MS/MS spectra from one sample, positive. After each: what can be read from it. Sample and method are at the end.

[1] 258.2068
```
97.065 / 1000 (C6H9O+),
115.076 / 291 (C6H11O2+),
157.086 / 174 (C8H13O3+),
55.055 / 113 (C4H7+),
113.060 / 102 (C6H9O2+),
95.086 / 82 (C7H11+),
241.144 / 59,
91.890 / 58,
240.197 / 55 (C14H26NO2+ loss of H2O),
123.080 / 53 (C8H11O+),
225.149 / 52,
79.054 / 49 (C6H7+),
83.049 / 49 (C5H7O+),
85.065 / 49 (C5H9O+)
```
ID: Composition C14H28NO3+; not identified further. Observed at 208 s.

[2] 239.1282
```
105.034 / 1000 (C7H5O+),
163.076 / 653 (C10H11O2+ loss of C3H8O2),
123.081 / 573 (C8H11O+),
59.050 / 435 (C3H7O+),
149.060 / 331 (C9H9O2+ loss of C4H10O2),
121.101 / 158 (C9H13+),
101.060 / 144 (C5H9O2+),
106.037 / 108,
164.079 / 102,
181.050 / 97 (C9H9O4+ loss of C4H10),
89.060 / 95 (C4H9O2+),
137.060 / 87 (C8H9O2+),
150.064 / 79,
58.066 / 73
```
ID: Ion C13H19O4+, likely [M+H]+ of C13H18O4; structure open. Likely class: Benzene and substituted derivatives. Observed at 208 s.
Chance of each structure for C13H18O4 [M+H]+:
1-(2-hydroxypropoxy)propan-2-yl benzoate, CC(O)COCC(C)OC(=O)c1ccccc1, p=0.13
2-(2-hydroxypropoxy)propyl benzoate, CC(O)COC(C)COC(=O)c1ccccc1, p=0.04
1-(1-hydroxypropan-2-yloxy)propan-2-yl benzoate, CC(CO)OCC(C)OC(=O)c1ccccc1, p=0.03
other, p=0.80

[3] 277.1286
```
157.050 / 1000 (C7H9O4+),
97.065 / 153,
133.050 / 134 (C5H9O4+),
129.018 / 110 (C5H5O4+),
158.053 / 75,
105.018 / 71 (C3H5O4+),
157.086 / 51,
115.039 / 40 (C5H7O3+)
```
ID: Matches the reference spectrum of Triethyl citrate. Formula C12H20O7, ion [M+H]+, structure CCOC(=O)C(O)(CC(=O)OCC)CC(=O)OCC. Observed at 210 s.

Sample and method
MS platform: Q Exactive
Study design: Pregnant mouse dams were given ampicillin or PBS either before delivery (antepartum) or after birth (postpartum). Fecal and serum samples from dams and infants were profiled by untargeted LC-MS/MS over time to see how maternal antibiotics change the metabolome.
Sample metadata: method: C18 positive mode DDA Q Exactive; run type: blank
Data set: Maternal Infant Mouse Antibiotics
Accession: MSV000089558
